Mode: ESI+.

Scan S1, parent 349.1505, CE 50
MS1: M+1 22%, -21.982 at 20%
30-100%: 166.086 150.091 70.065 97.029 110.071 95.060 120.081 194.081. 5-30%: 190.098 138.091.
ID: Ion formula probably C16H21N4O5+. Likely class: Carboxylic acids and derivatives. RT = 9.3 min.
Peak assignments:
  194.081: C10H12NO3+
  190.098: C10H12N3O+
  166.086: C9H12NO2+
  150.091: C9H12NO+
  138.091: C8H12NO+
  120.081: C8H10N+
  110.071: C5H8N3+
  97.029: C5H5O2+
  95.060: C5H7N2+
  70.065: C4H8N+

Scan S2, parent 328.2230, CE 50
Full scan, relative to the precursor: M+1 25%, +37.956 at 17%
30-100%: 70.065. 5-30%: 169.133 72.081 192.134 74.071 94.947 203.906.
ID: Composition C16H30N3O4+; not identified further. RT = 8.2 min.
Peak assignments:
  192.134: C7H18N3O3+
  169.133: C9H17N2O+
  72.081: C4H10N+
  70.065: C4H8N+
Ranked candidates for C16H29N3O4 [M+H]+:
  Diprotin B, CC(C)CC(NC(=O)C1CCCN1C(=O)C(N)C(C)C)C(=O)O (0.15)
  CCC(C)C(NC(=O)C1CCCN1C(=O)C(N)C(C)C)C(=O)O (0.08)
  none of these (0.77)

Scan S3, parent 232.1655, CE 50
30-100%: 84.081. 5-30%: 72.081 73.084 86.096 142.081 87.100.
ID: Composition C10H22N3O3+; not identified further. Likely class: Carboxylic acids and derivatives. RT = 13.8 min.
Peak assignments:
  86.096: C5H12N+
  84.081: C5H10N+
  72.081: C4H10N+

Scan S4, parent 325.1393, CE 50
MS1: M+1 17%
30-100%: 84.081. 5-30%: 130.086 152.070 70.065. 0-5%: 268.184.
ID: Ion formula probably C15H21N2O6+. RT = 12.7 min.
Peak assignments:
  152.070: C8H10NO2+
  130.086: C6H12NO2+
  84.081: C5H10N+
  70.065: C4H8N+

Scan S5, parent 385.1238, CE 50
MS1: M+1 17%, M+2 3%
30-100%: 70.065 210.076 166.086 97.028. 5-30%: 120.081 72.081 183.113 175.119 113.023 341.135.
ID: Best formula C16H20N2O9 as [M+H]+; not identified further. RT = 8.0 min.
Peak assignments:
  341.135: C15H21N2O7+ (CO2 lost)
  210.076: C10H12NO4+
  183.113: C9H15N2O2+
  166.086: C9H12NO2+
  120.081: C8H10N+
  113.023: C5H5O3+
  97.028: C5H5O2+
  72.081: C4H10N+
  70.065: C4H8N+

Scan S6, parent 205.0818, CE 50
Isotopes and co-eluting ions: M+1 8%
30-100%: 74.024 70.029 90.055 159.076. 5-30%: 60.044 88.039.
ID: C7H13N2O5+; most likely C7H12N2O5 as [M+H]+. No structure assigned. RT = 11.5 min.
Peak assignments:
  159.076: C6H11N2O3+ (CH2O2 lost)
  90.055: C3H8NO2+
  88.039: C3H6NO2+
  74.024: C2H4NO2+
  70.029: C3H4NO+
  60.044: C2H6NO+
Ranked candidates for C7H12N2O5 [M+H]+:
  beta-aspartyl-alanine, CC(NC(=O)CC(N)C(=O)O)C(=O)O (0.38)
  aspartylalanine, CC(NC(=O)C(N)CC(=O)O)C(=O)O (0.14)
  Ala-asp, CC(N)C(=O)NC(CC(=O)O)C(=O)O (0.03)
  none of these (0.45)

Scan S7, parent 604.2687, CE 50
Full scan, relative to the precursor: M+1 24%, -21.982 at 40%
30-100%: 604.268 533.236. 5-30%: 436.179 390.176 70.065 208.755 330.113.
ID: C25H39N7NaO9+; most likely C25H39N7O9 as [M+Na]+. No structure assigned. Likely class: Polypeptides. RT = 8.7 min.
Peak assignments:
  604.268: C25H39N7NaO9+ precursor
  533.236: C24H33N6O8+ (CH6NNaO lost)
  70.065: C4H8N+

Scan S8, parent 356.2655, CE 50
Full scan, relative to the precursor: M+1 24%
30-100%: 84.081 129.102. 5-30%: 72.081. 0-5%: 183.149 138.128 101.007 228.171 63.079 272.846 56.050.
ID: Composition C17H34N5O3+; not identified further. This ion alone may not settle the call. RT = 15.9 min.
Peak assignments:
  183.149: C10H19N2O+
  129.102: C6H13N2O+
  84.081: C5H10N+
  72.081: C4H10N+

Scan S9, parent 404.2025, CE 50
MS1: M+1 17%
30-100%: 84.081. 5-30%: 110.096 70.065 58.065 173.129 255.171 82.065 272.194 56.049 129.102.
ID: Ion C17H30N3O8+; neutral C17H29N3O8, RDBE 5; structure open. RT = 12.6 min.
Peak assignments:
  255.171: C13H23N2O3+
  173.129: C8H17N2O2+
  129.102: C6H13N2O+
  110.096: C7H12N+
  84.081: C5H10N+
  82.065: C5H8N+
  70.065: C4H8N+
  58.065: C3H8N+
  56.049: C3H6N+

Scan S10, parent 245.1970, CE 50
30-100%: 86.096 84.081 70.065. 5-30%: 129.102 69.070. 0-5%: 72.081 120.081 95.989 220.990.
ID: Composition C11H25N4O2+; not identified further. Likely class: Carboxylic acids and derivatives. RT = 12.2 min.
Peak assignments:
  129.102: C6H13N2O+
  86.096: C5H12N+
  84.081: C5H10N+
  70.065: C4H8N+
  69.070: C5H9+

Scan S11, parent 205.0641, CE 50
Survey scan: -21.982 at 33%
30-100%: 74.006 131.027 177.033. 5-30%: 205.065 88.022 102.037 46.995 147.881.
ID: Composition C7H13N2O3S+; not identified further. Likely class: Carboxylic acids and derivatives. RT = 8.2 min.
Peak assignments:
  205.065: C7H13N2O3S+ precursor
  177.033: C5H9N2O3S+ (C2H4 lost)
  131.027: C4H7N2OS+ (C3H6O2 lost)
  102.037: C4H8NS+
  88.022: C3H6NS+
  74.006: C2H4NS+
  46.995: CH3S+

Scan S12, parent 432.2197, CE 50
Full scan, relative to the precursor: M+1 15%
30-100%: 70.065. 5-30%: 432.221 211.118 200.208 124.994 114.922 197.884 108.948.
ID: Composition C16H30N7O7+; not identified further. This ion alone may not settle the call. RT = 14.7 min.
Peak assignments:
  432.221: C16H30N7O7+ precursor
  70.065: C4H8N+

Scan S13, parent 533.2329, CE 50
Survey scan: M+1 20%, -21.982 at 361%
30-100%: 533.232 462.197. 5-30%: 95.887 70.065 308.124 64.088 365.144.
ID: C22H34N6NaO8+; most likely C22H34N6O8 as [M+Na]+. No structure assigned. Likely class: Polypeptides. RT = 10.0 min.
Peak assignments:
  533.232: C22H34N6NaO8+ precursor
  462.197: C21H28N5O7+ (CH6NNaO lost)
  365.144: C16H24NNaO7+•
  308.124: C14H18N3O5+
  70.065: C4H8N+
Ranked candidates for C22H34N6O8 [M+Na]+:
  CC(NC(=O)C1CCCN1C(=O)CNC(=O)C1CC(O)CN1C(=O)C1CCCN1C(=O)CN)C(=O)O (0.10)
  none of these (0.90)

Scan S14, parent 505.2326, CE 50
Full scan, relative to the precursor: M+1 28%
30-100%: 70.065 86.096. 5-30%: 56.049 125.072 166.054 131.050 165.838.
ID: Composition C21H37N4O8S+; not identified further. Likely class: Polypeptides. RT = 9.2 min.
Peak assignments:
  166.054: C5H12NO3S+
  131.050: C9H7O+
  125.072: C6H9N2O+
  86.096: C5H12N+
  70.065: C4H8N+
  56.049: C3H6N+

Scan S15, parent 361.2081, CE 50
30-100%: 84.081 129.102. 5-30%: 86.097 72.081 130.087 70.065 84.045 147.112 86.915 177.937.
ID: C15H29N4O6+; most likely C15H28N4O6 as [M+H]+. No structure assigned. Likely class: Polypeptides. RT = 11.8 min.
Peak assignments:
  147.112: C6H15N2O2+
  130.087: C6H12NO2+
  129.102: C6H13N2O+
  86.097: C5H12N+
  84.081: C5H10N+
  84.045: C4H6NO+
  72.081: C4H10N+
  70.065: C4H8N+

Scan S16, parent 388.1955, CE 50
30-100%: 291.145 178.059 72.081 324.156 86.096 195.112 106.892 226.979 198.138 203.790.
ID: C17H27N5NaO4+; most likely C17H27N5O4 as [M+Na]+. No structure assigned. RT = 8.6 min.
Peak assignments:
  291.145: C14H19N4O3+ (C3H8NNaO lost)
  178.059: C6H9N3NaO2+
  86.096: C5H12N+
  72.081: C4H10N+
Ranked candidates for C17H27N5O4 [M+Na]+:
  CCC(C)C(N)C(=O)NC(Cc1cnc[nH]1)C(=O)N1CCCC1C(=O)O (0.15)
  CC(C)CC(N)C(=O)NC(Cc1cnc[nH]1)C(=O)N1CCCC1C(=O)O (0.06)
  none of these (0.79)

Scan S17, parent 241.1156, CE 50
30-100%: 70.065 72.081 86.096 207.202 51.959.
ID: Composition C9H18N2NaO4+; not identified further. This ion alone may not settle the call. RT = 8.2 min.
Peak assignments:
  86.096: C5H12N+
  72.081: C4H10N+
  70.065: C4H8N+

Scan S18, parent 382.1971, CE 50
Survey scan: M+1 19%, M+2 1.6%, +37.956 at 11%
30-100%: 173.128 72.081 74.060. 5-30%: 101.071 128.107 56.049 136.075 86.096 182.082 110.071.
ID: C18H28N3O6+; most likely C18H27N3O6 as [M+H]+. No structure assigned. Likely class: Polypeptides. RT = 7.8 min.
Peak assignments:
  182.082: C9H12NO3+
  173.128: C8H17N2O2+
  136.075: C8H10NO+
  128.107: C7H14NO+
  110.071: C5H8N3+
  101.071: C4H9N2O+
  86.096: C5H12N+
  74.060: C3H8NO+
  72.081: C4H10N+
  56.049: C3H6N+
Ranked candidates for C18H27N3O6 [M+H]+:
  Thr-Val-Tyr, CC(C)C(NC(=O)C(N)C(C)O)C(=O)NC(Cc1ccc(O)cc1)C(=O)O (0.50)
  Val-Thr-Tyr, CC(C)C(N)C(=O)NC(C(=O)NC(Cc1ccc(O)cc1)C(=O)O)C(C)O (0.04)
  none of these (0.46)

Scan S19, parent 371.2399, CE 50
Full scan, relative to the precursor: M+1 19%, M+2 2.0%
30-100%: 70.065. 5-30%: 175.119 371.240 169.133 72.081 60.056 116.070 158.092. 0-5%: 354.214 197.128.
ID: Composition C16H31N6O4+; not identified further. Likely class: Polypeptides. RT = 9.9 min.
Peak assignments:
  371.240: C16H31N6O4+ precursor
  354.214: C16H28N5O4+ (NH3 lost)
  197.128: C10H17N2O2+
  175.119: C6H15N4O2+
  169.133: C9H17N2O+
  158.092: C6H12N3O2+
  116.070: C5H10NO2+
  72.081: C4H10N+
  70.065: C4H8N+

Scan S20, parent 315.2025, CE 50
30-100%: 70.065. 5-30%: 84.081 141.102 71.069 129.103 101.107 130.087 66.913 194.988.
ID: Formula C14H26N4O4, ion [M+H]+. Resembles alanylprolyllysine (CC(N)C(=O)N1CCCC1C(=O)NC(CCCCN)C(=O)O) but not peak for peak; possibly an isomer. Class: Organic Polymers > Polypeptides. RT = 12.7 min.
Peak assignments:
  141.102: C7H13N2O+
  130.087: C6H12NO2+
  101.107: C5H13N2+
  84.081: C5H10N+
  70.065: C4H8N+

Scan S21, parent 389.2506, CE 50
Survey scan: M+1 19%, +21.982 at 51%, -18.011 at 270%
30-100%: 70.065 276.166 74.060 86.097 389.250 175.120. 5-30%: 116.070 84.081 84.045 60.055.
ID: C16H33N6O5+; most likely C16H32N6O5 as [M+H]+. No structure assigned. Likely class: Polypeptides. RT = 10.5 min.
Peak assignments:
  389.250: C16H33N6O5+ precursor
  276.166: C10H22N5O4+
  175.120: C6H15N4O2+
  116.070: C5H10NO2+
  86.097: C5H12N+
  84.081: C5H10N+
  84.045: C4H6NO+
  74.060: C3H8NO+
  70.065: C4H8N+

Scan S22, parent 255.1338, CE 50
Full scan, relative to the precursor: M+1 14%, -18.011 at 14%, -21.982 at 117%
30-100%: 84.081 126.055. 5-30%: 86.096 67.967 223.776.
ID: Composition C12H19N2O4+; not identified further. Likely class: Carboxylic acids and derivatives. RT = 16.2 min.
Peak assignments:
  126.055: C6H8NO2+
  86.096: C5H12N+
  84.081: C5H10N+
Ranked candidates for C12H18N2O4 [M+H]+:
  Pyridosine, Cc1cc(=O)c(O)cn1CCCCC(N)C(=O)O (0.26)
  Furosine, NC(CCCCNCC(=O)c1ccco1)C(=O)O (0.03)
  Cc1c(O)c(=O)ccn1CCCCC(N)C(=O)O (0.03)
  none of these (0.68)

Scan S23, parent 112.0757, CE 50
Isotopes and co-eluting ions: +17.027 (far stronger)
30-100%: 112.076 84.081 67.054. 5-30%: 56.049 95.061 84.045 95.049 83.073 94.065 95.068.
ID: Composition C6H10NO+; not identified further. RT = 13.3 min.
Peak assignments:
  112.076: C6H10NO+ precursor
  95.049: C6H7O+ (NH3 lost)
  94.065: C6H8N+ (H2O lost)
  84.081: C5H10N+ (CO lost)
  84.045: C4H6NO+ (C2H4 lost)
  67.054: C5H7+ (CH3NO lost)
  56.049: C3H6N+ (C3H4O lost)

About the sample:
Instrument: Thermo Orbitrap Exploris 240
Run type: pooled QC
This injection: material: Bacterial cells
Project: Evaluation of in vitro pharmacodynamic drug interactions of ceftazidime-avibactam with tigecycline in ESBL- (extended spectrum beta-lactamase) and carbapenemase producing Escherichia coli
